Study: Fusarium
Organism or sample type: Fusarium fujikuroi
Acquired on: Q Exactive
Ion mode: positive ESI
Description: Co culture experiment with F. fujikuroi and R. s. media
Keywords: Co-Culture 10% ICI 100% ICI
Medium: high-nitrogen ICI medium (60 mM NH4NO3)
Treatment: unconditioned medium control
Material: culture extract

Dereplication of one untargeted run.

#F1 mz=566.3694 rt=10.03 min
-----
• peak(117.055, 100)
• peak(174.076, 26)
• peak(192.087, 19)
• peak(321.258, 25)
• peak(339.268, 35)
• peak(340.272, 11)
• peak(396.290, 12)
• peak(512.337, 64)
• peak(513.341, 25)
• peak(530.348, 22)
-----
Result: Ion C31H52NO8+, likely [M+H]+ of C31H51NO8; structure open. Confidence 0.98.
Assigned peaks: 117.055 = C5H9O3+; 174.076 = C7H12NO4+; 192.087 = C7H14NO5+; 339.268 = C24H35O+; 396.290 = C23H40O5+•; 512.337 = C31H46NO5+ (loss of 3 H2O); 530.348 = C31H48NO6+ (loss of 2 H2O)

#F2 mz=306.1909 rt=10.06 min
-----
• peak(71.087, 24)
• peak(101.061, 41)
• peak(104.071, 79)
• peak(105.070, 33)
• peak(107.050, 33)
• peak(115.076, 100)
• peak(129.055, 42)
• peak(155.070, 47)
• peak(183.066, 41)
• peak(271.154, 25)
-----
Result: Composition C14H28NO6+; not identified further. Confidence 0.98.
Assigned peaks: 71.087 = C5H11+; 101.061 = C5H9O2+; 105.070 = C8H9+; 107.050 = C7H7O+ (loss of C7H21NO5); 115.076 = C6H11O2+ (loss of C8H17NO4); 129.055 = C6H9O3+ (loss of C8H19NO3); 155.070 = C8H11O3+ (loss of C6H17NO3); 271.154 = C14H23O5+ (loss of H2O + NH3)

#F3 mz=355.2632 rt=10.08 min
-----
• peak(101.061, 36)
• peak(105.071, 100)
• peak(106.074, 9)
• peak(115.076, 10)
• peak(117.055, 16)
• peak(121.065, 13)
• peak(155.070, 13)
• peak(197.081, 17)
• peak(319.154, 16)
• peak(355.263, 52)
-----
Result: Composition C24H35O2+; not identified further. Confidence 0.93.
Assigned peaks: 101.061 = C5H9O2+; 105.071 = C8H9+; 115.076 = C6H11O2+; 121.065 = C8H9O+; 355.263 = C24H35O2+ precursor

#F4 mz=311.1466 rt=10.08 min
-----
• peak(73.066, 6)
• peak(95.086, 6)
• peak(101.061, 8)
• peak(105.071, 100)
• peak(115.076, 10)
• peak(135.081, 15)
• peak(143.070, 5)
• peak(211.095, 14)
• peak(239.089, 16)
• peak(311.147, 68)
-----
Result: Ion C14H24NaO6+, likely [M+Na]+ of C14H24O6; structure open. This ion alone may not settle the call. Confidence 0.91.
Assigned peaks: 73.066 = C4H9O+; 95.086 = C7H11+; 101.061 = C5H9O2+; 105.071 = C8H9+; 115.076 = C6H11O2+ (loss of C8H13NaO4); 135.081 = C9H11O+ (loss of C5H13NaO5); 211.095 = C9H16NaO4+ (loss of C5H8O2); 239.089 = C10H16NaO5+ (loss of C4H8O); 311.147 = C14H24NaO6+ precursor

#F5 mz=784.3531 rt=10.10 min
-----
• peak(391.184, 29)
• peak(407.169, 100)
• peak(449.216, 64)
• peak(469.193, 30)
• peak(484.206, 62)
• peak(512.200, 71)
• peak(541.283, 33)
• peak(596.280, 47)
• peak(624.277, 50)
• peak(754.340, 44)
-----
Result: Not annotated.

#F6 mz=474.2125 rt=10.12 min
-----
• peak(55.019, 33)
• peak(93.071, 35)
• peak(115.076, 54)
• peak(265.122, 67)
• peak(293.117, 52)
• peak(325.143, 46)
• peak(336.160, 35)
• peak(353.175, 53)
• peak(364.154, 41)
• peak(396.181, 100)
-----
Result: Ion C25H32NO8+, likely [M+H]+ of C25H31NO8; structure open. Confidence 0.92.
Assigned peaks: 93.071 = C7H9+; 115.076 = C6H11O2+; 265.122 = C18H17O2+; 293.117 = C19H17O3+ (loss of C6H15NO5); 325.143 = C20H21O4+ (loss of C5H11NO4); 336.160 = C21H22NO3+ (loss of C4H10O5); 353.175 = C22H25O4+ (loss of C3H7NO4); 364.154 = C22H22NO4+ (loss of C3H10O4); 396.181 = C23H26NO5+ (loss of C2H6O3)

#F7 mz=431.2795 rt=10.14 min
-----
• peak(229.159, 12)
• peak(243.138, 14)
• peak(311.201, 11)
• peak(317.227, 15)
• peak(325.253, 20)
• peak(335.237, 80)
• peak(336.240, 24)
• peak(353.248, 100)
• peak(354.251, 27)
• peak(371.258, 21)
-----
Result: Best ion formula, uncertain: C26H39O5+. Confidence 0.61.
Assigned peaks: 229.159 = C16H21O+; 243.138 = C16H19O2+ (loss of C10H20O3); 311.201 = C21H27O2+ (loss of C5H12O3); 317.227 = C24H29+ (loss of C2H10O5); 325.253 = C23H33O+ (loss of C3H6O4); 335.237 = C24H31O+ (loss of C2H8O4); 353.248 = C24H33O2+ (loss of C2H6O3); 371.258 = C24H35O3+ (loss of C2H4O2)

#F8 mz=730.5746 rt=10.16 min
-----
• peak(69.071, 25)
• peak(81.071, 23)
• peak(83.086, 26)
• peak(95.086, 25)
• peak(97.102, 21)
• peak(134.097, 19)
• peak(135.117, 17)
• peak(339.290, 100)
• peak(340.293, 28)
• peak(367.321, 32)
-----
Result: Composition C41H81NO7P+; not identified further. Confidence 1.00.
Assigned peaks: 69.071 = C5H9+; 81.071 = C6H9+; 83.086 = C6H11+; 95.086 = C7H11+; 97.102 = C7H13+; 134.097 = C9H12N+; 135.117 = C10H15+; 339.290 = C21H39O3+; 367.321 = C23H43O3+

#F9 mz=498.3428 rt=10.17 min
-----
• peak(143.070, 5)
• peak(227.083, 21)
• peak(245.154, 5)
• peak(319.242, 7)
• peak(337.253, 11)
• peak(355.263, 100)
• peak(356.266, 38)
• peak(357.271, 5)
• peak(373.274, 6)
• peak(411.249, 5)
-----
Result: No confident match or formula.

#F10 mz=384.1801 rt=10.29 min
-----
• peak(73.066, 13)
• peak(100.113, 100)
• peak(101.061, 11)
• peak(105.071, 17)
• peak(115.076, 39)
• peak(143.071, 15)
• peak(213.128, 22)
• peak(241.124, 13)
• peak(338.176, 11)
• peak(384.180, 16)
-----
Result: Composition C22H26NO5+; not identified further. Confidence 1.00.
Assigned peaks: 73.066 = C4H9O+; 100.113 = C6H14N+; 101.061 = C5H9O2+; 105.071 = C8H9+; 115.076 = C6H11O2+; 213.128 = C15H17O+ (loss of C7H9NO4); 241.124 = C16H17O2+ (loss of C6H9NO3); 338.176 = C21H24NO3+ (loss of CH2O2); 384.180 = C22H26NO5+ precursor

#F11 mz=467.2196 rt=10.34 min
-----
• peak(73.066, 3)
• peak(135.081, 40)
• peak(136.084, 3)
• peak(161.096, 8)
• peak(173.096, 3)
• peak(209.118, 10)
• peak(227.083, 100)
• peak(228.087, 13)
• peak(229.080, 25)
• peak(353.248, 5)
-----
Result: Ion C25H36ClO6+, likely [M+H]+ of C25H35ClO6; structure open. Confidence 0.96.
Assigned peaks: 135.081 = C9H11O+; 161.096 = C11H13O+; 209.118 = C12H17O3+; 227.083 = C12H16ClO2+; 353.248 = C24H33O2+ (loss of CH3ClO4)
Ranked candidates for C25H35ClO6 [M+H]+: 16% CC(C)(c1ccc(OCC(O)CCl)cc1)c1ccc(OCC(O)COCCCCO)cc1; 3% CCOCCOCC(O)COc1ccc(C(C)(C)c2ccc(OCC(O)CCl)cc2)cc1 (in silico); 3% COCC(C)OCC(O)COc1ccc(C(C)(C)c2ccc(OCC(O)CCl)cc2)cc1 (in silico); 78% not listed

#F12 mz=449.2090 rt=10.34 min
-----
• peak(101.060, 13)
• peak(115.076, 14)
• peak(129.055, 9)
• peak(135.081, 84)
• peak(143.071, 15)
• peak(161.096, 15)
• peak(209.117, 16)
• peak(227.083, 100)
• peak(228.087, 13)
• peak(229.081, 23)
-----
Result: Ion C25H34ClO5+, likely [M+H]+ of C25H33ClO5; structure open. Confidence 0.93.
Assigned peaks: 101.060 = C5H9O2+; 115.076 = C6H11O2+; 129.055 = C6H9O3+; 135.081 = C9H11O+; 161.096 = C11H13O+; 209.117 = C12H17O3+; 227.083 = C12H16ClO2+
